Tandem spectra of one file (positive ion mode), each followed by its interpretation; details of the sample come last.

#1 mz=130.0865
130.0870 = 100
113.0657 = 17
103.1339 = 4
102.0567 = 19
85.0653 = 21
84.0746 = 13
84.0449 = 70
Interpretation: The ion is C6H12NO2+. It comes off at 53 s.
Peak assignments: 84.0449: C4H6NO+ (C2H6O lost); 85.0653: C5H9O+ (CH3NO lost); 102.0567: C4H8NO2+ (C2H4 lost); 130.0870: precursor

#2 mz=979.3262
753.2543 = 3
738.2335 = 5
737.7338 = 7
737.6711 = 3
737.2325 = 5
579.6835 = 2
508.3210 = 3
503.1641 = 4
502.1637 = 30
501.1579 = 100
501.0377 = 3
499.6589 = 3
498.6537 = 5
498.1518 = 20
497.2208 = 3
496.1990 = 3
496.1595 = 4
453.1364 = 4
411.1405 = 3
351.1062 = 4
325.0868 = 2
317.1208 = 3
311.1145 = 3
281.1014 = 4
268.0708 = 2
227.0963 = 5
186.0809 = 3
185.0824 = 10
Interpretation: The ion is C40H60NaO26+. It comes off at 138 s.
Peak assignments: 185.0824: C9H13O4+

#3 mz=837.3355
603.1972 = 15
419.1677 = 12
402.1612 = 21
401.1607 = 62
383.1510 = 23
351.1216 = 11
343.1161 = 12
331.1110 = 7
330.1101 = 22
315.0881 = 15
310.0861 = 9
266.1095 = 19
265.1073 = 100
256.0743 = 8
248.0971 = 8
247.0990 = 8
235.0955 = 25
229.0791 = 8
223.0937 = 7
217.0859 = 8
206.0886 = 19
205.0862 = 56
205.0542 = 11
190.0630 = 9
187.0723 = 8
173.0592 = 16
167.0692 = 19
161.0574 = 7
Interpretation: The ion is C44H53O16+. It comes off at 186 s.
Peak assignments: 167.0692: C9H11O3+; 173.0592: C11H9O2+; 205.0862: C12H13O3+; 217.0859: C13H13O3+; 235.0955: C13H15O4+; 247.0990: C14H15O4+; 265.1073: C14H17O5+; 315.0881: C17H15O6+; 343.1161: C19H19O6+; 351.1216: C21H19O5+; 401.1607: C22H25O7+; 603.1972: C26H35O16+

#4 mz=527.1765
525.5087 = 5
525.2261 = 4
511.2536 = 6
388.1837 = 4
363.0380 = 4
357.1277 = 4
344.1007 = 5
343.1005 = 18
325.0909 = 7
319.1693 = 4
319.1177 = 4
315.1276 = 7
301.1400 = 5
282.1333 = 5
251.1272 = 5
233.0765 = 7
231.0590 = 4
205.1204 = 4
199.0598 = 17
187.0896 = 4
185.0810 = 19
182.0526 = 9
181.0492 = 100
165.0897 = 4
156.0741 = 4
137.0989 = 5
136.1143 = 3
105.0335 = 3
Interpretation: Likely formula C24H30O13 ([M+H]+, ion C24H31O13+). It comes off at 198 s.
Peak assignments: 165.0897: C10H13O2+; 181.0492: C9H9O4+; 185.0810: C9H13O4+; 199.0598: C9H11O5+; 251.1272: C14H19O4+; 315.1276: C11H23O10+; 325.0909: C15H17O8+; 343.1005: C15H19O9+
Candidates for C24H30O13 [M+H]+, with the chance of each: COc1cc(C(=O)OCC2OC(Oc3cc(OC)c(OC)c(OC)c3)C(O)C(O)C2O)cc(OC)c1O 0.20; COc1cc(OC)c(OC2OC(COC(=O)c3cc(OC)c(O)c(OC)c3)C(O)C(O)C2O)c(OC)c1 (in silico) 0.03; other 0.77

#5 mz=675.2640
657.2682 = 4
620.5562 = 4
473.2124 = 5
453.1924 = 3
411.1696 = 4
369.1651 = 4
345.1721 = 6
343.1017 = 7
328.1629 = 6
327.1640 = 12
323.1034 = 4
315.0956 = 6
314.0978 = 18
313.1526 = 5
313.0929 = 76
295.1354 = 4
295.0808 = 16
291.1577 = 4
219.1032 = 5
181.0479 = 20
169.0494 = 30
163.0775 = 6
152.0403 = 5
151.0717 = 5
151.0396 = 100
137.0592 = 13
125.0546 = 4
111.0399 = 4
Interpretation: Likely formula C34H42O14 ([M+H]+, ion C34H43O14+). Likely class: Lignan glycosides. It comes off at 212 s.
Peak assignments: 137.0592: C8H9O2+; 151.0396: C8H7O3+; 169.0494: C8H9O4+; 181.0479: C9H9O4+; 219.1032: C13H15O3+; 291.1577: C17H23O4+; 295.0808: C14H15O7+; 313.0929: C14H17O8+; 313.1526: C12H25O9+; 327.1640: C13H27O9+; 343.1017: C15H19O9+; 369.1651: C29H21+; 473.2124: C26H33O8+
Candidates for C34H42O14 [M+H]+, with the chance of each: COc1cc(CC(CO)C(CO)Cc2ccc(OC3OC(COC(=O)c4ccc(O)c(OC)c4)C(O)C(O)C3O)c(OC)c2)ccc1O 0.44; other 0.56

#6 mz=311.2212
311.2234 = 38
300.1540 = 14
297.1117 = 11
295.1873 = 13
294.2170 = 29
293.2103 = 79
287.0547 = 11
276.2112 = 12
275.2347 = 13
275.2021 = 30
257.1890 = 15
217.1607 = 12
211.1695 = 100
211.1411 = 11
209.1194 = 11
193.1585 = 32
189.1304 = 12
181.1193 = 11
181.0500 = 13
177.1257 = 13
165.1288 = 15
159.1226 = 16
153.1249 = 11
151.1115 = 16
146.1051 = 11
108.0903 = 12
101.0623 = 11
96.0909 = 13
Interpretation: Tentative composition C18H31O4+. It comes off at 229 s.
Peak assignments: 151.1115: C10H15O+; 165.1288: C11H17O+; 177.1257: C12H17O+; 193.1585: C13H21O+; 209.1194: C12H17O3+; 211.1695: C13H23O2+; 217.1607: C15H21O+ (C3H10O3 lost); 257.1890: C18H25O+ (3 H2O lost); 275.2021: C18H27O2+ (2 H2O lost); 293.2103: C18H29O3+ (H2O lost); 295.1873: C17H27O4+ (CH4 lost); 311.2234: precursor

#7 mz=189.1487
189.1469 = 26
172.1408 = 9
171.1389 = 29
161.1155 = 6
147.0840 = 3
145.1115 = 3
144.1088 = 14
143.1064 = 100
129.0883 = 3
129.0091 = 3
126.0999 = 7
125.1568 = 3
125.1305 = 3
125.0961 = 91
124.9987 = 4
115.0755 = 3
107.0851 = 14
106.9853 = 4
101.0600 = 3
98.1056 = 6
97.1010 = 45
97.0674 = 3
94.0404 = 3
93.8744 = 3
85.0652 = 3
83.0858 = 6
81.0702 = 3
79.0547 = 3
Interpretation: Likely formula C10H20O3 ([M+H]+, ion C10H21O3+). Likely class: Fatty Acyls. It comes off at 238 s.
Peak assignments: 83.0858: C6H11+; 97.1010: C7H13+ (C3H8O3 lost); 107.0851: C8H11+ (C2H10O3 lost); 125.0961: C8H13O+ (C2H8O2 lost); 143.1064: C8H15O2+ (C2H6O lost); 161.1155: C8H17O3+ (C2H4 lost); 171.1389: C10H19O2+ (H2O lost); 189.1469: precursor
Candidates for C10H20O3 [M+H]+, with the chance of each: ethyl 8-hydroxyoctanoate, CCOC(=O)CCCCCCCO 0.44; r-ethyl-3-hydroxyoctanoate, CCCCCC(O)CC(=O)OCC 0.03; other 0.53

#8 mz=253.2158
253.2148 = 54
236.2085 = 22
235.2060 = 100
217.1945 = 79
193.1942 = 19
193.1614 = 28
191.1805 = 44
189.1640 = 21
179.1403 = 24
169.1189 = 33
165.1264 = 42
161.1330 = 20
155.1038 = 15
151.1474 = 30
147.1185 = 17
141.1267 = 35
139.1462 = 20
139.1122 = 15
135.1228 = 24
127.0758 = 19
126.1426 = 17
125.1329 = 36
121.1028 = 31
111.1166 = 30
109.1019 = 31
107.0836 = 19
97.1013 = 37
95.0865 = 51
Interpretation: The ion is C16H29O2+. It comes off at 336 s.
Peak assignments: 95.0865: C7H11+; 97.1013: C7H13+; 109.1019: C8H13+; 111.1166: C8H15+; 121.1028: C9H13+; 125.1329: C9H17+; 127.0758: C7H11O2+; 139.1122: C9H15O+; 141.1267: C9H17O+; 151.1474: C11H19+; 165.1264: C11H17O+ (C5H12O lost); 189.1640: C14H21+ (C2H8O2 lost); 191.1805: C14H23+ (C2H6O2 lost); 193.1942: C14H25+ (C2H4O2 lost); 217.1945: C16H25+ (2 H2O lost); 235.2060: C16H27O+ (H2O lost); 253.2148: precursor

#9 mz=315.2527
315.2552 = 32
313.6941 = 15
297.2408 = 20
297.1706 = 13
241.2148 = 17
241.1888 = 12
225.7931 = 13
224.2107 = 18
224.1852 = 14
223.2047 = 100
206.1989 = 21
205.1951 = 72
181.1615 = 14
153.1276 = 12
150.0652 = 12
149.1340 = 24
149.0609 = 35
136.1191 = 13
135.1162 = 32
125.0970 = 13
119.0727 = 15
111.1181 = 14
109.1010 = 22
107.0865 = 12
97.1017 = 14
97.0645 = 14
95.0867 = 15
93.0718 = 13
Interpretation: Likely formula C18H34O4 ([M+H]+, ion C18H35O4+). It comes off at 384 s.
Peak assignments: 93.0718: C7H9+; 95.0867: C7H11+; 97.0645: C6H9O+; 97.1017: C7H13+; 107.0865: C8H11+; 109.1010: C8H13+; 111.1181: C8H15+; 125.0970: C8H13O+; 135.1162: C10H15+; 149.1340: C11H17+; 153.1276: C10H17O+; 205.1951: C15H25+; 223.2047: C15H27O+ (C3H8O3 lost); 241.2148: C15H29O2+ (C3H6O2 lost); 297.2408: C18H33O3+ (H2O lost); 315.2552: precursor

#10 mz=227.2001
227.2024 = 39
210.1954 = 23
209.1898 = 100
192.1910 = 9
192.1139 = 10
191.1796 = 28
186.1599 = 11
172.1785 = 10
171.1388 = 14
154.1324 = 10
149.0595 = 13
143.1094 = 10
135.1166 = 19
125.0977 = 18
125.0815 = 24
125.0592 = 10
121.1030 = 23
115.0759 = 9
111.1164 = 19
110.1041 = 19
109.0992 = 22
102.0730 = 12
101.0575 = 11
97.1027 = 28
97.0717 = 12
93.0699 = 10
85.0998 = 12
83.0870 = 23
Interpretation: The ion is C14H27O2+. It comes off at 391 s.
Peak assignments: 83.0870: C6H11+; 85.0998: C6H13+; 93.0699: C7H9+; 97.1027: C7H13+; 111.1164: C8H15+; 115.0759: C6H11O2+; 121.1030: C9H13+; 125.0977: C8H13O+; 171.1388: C10H19O2+ (C4H8 lost); 191.1796: C14H23+ (2 H2O lost); 209.1898: C14H25O+ (H2O lost); 227.2024: precursor
Candidates, with the chance of each: delta-Tetradecalactone, CCCCCCCCCC1CCCC(=O)O1 as [M+H]+ 0.18; hydroxytetradecanoate, CCCCCCCCCCCC(O)CC(=O)O as [M+H-H2O]+ 0.12; gamma-Tetradecalactone, CCCCCCCCCCC1CCC(=O)O1 as [M+H]+ 0.05; other 0.65

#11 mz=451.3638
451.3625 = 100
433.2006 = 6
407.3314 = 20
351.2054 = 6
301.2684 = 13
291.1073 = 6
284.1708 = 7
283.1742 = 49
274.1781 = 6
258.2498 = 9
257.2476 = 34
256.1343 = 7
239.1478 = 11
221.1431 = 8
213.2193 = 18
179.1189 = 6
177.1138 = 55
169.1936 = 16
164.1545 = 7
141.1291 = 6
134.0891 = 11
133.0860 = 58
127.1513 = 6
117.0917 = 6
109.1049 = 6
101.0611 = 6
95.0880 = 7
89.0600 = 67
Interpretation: Likely formula C24H50O7 ([M+H]+, ion C24H51O7+). Likely class: Organooxygen compounds. It comes off at 399 s.
Peak assignments: 101.0611: C5H9O2+; 117.0917: C6H13O2+; 141.1291: C9H17O+; 169.1936: C12H25+; 213.2193: C14H29O+; 239.1478: C10H23O6+; 257.2476: C16H33O2+; 283.1742: C12H27O7+; 451.3625: precursor
Candidates for C24H50O7 [M+H]+, with the chance of each: Hexaethylene glycol monododecyl ether, CCCCCCCCCCCCOCCOCCOCCOCCOCCOCCO 0.46; other 0.54

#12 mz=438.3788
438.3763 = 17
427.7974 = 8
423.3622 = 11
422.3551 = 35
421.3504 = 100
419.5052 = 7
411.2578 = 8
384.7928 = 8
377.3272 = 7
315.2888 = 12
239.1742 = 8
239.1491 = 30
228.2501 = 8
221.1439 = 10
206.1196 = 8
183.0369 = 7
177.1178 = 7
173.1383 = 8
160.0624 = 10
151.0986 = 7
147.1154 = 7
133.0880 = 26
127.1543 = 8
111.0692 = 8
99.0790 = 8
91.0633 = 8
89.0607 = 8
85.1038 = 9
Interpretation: The ion is C23H52NO6+. Likely class: Organooxygen compounds. It comes off at 421 s.
Peak assignments: 99.0790: C6H11O+; 147.1154: C11H15+; 239.1491: C10H23O6+; 377.3272: C21H45O5+ (C2H7NO lost); 421.3504: C23H49O6+ (NH3 lost); 438.3763: precursor

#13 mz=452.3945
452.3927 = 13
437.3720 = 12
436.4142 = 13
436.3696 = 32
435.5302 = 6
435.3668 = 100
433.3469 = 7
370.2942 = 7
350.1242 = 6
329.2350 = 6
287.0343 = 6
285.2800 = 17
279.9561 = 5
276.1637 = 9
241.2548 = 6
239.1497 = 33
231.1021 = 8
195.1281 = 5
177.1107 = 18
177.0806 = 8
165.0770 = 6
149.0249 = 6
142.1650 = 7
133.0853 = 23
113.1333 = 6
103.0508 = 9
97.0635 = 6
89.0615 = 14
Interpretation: Likely formula C24H50O6 ([M+NH4]+, ion C24H54NO6+). Likely class: Organooxygen compounds. It comes off at 443 s.
Peak assignments: 97.0635: C6H9O+; 113.1333: C8H17+; 165.0770: C6H13O5+; 239.1497: C10H23O6+; 241.2548: C16H33O+; 435.3668: C24H51O6+ (NH3 lost); 452.3927: precursor
Candidates for C24H50O6 [M+NH4]+, with the chance of each: CCCCCCCCCCCCCCOCCOCCOCCOCCOCCO 0.52; other 0.48

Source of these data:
Organism: Homo sapiens
Acquired on: maXis
Preparation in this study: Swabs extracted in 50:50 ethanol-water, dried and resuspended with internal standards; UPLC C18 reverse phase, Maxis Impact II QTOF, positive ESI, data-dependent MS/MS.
Sample metadata: material: skin swab, upper back; method: reverse phase C18, positive ESI, Maxis Impact II; time: Week 8; clinical group: healthy
Dataset: Lululemon clothes study
